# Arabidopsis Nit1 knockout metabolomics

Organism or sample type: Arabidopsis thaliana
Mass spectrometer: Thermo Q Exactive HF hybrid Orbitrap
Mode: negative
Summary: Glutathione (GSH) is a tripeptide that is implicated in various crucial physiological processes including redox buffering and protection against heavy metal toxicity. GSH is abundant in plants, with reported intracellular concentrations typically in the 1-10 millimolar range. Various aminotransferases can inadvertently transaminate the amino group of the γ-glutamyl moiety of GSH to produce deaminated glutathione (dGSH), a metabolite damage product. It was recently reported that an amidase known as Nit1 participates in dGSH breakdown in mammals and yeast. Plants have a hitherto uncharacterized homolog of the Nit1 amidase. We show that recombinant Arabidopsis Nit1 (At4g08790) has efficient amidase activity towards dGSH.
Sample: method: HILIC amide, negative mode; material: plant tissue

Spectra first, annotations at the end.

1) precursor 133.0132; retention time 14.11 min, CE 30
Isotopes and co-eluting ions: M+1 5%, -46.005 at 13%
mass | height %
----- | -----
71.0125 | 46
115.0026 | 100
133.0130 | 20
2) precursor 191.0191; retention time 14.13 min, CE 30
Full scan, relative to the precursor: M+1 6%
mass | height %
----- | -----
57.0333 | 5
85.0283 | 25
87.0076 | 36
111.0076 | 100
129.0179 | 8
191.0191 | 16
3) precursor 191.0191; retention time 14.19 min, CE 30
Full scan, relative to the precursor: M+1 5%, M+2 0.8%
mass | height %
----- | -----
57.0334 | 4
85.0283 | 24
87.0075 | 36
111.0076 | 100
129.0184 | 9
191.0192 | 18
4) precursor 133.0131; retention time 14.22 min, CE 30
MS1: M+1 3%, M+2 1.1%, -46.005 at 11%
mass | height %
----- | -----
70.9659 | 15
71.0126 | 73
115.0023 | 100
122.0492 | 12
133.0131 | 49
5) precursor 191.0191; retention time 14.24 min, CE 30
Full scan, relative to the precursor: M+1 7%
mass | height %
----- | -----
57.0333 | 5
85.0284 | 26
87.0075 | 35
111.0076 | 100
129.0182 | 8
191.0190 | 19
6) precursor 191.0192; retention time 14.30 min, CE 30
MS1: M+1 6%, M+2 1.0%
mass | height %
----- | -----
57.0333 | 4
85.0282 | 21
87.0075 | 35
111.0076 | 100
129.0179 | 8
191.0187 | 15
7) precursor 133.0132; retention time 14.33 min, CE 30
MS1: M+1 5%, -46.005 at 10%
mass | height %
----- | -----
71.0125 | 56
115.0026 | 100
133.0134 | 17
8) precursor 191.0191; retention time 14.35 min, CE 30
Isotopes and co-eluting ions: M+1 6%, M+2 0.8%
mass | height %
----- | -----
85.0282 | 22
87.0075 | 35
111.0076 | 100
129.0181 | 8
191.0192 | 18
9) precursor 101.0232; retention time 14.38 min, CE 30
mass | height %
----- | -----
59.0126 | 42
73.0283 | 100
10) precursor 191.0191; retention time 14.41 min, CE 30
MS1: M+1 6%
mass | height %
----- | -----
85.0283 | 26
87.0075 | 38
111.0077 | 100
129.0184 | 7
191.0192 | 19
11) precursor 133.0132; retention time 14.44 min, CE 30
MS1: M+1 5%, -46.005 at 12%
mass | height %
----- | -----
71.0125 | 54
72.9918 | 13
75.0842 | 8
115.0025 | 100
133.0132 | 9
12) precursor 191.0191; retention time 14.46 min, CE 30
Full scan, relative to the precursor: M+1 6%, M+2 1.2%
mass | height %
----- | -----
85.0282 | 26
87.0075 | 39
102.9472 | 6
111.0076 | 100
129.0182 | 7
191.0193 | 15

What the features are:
1 (133.0132): The ion is C4H5O5-.
Assigned peaks: 133.0130 C4H5O5- (precursor); 115.0026 C4H3O4-; 71.0125 C3H3O2-
2 (191.0191): Neutral formula C6H8O7 ([M-H]-); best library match Citric acid, SMILES O=C(O)CC(O)(CC(=O)O)C(=O)O. Compound class: Organic acids and derivatives / Carboxylic acids and derivatives.
Assigned peaks: 191.0191 C6H7O7- (precursor); 129.0179 C5H5O4-; 111.0076 C5H3O3-; 87.0076 C3H3O3-; 85.0283 C4H5O2-; 57.0333 C3H5O-
3 (191.0191): Neutral formula C6H8O7 ([M-H]-); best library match Citric acid, SMILES O=C(O)CC(O)(CC(=O)O)C(=O)O.
Assigned peaks: 191.0192 C6H7O7- (precursor); 129.0184 C5H5O4-; 111.0076 C5H3O3-; 87.0075 C3H3O3-; 85.0283 C4H5O2-; 57.0334 C3H5O-
4 (133.0131): The ion is C4H5O5-.
Assigned peaks: 133.0131 C4H5O5- (precursor); 115.0023 C4H3O4-; 71.0126 C3H3O2-
5 (191.0191): Citric acid, C6H8O7, [M-H]-, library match (level 2). SMILES O=C(O)CC(O)(CC(=O)O)C(=O)O.
Assigned peaks: 191.0190 C6H7O7- (precursor); 129.0182 C5H5O4-; 111.0076 C5H3O3-; 87.0075 C3H3O3-; 85.0284 C4H5O2-; 57.0333 C3H5O-
6 (191.0192): Neutral formula C6H8O7 ([M-H]-); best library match Citric acid, SMILES O=C(O)CC(O)(CC(=O)O)C(=O)O. Compound class: Organic acids and derivatives > Carboxylic acids and derivatives.
Assigned peaks: 191.0187 C6H7O7- (precursor); 129.0179 C5H5O4-; 111.0076 C5H3O3-; 87.0075 C3H3O3-; 85.0282 C4H5O2-; 57.0333 C3H5O-
7 (133.0132): The ion is C4H5O5-.
Assigned peaks: 133.0134 C4H5O5- (precursor); 115.0026 C4H3O4-; 71.0125 C3H3O2-
8 (191.0191): Level 2: Citric acid | C6H8O7 | [M-H]- | C(=O)(O)CC(O)(CC(=O)O)C(=O)O.
Assigned peaks: 191.0192 C6H7O7- (precursor); 129.0181 C5H5O4-; 111.0076 C5H3O3-; 87.0075 C3H3O3-; 85.0282 C4H5O2-
9 (101.0232): The ion is C4H5O3-.
Assigned peaks: 73.0283 C3H5O2-; 59.0126 C2H3O2-
10 (191.0191): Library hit: Citric acid; C6H8O7; [M-H]-; C(=O)(O)CC(O)(CC(=O)O)C(=O)O. No standard was run, so an isomer is possible. Compound class: Carboxylic acids and derivatives.
Assigned peaks: 191.0192 C6H7O7- (precursor); 129.0184 C5H5O4-; 111.0077 C5H3O3-; 87.0075 C3H3O3-; 85.0283 C4H5O2-
11 (133.0132): The ion is C4H5O5-.
Assigned peaks: 133.0132 C4H5O5- (precursor); 115.0025 C4H3O4-; 72.9918 C2HO3-; 71.0125 C3H3O2-
12 (191.0191): Level 2: Citric acid | C6H8O7 | [M-H]- | O=C(O)CC(O)(CC(=O)O)C(=O)O. Belongs to Organic acids and derivatives / Carboxylic acids and derivatives.
Assigned peaks: 191.0193 C6H7O7- (precursor); 129.0182 C5H5O4-; 111.0076 C5H3O3-; 87.0075 C3H3O3-; 85.0282 C4H5O2-
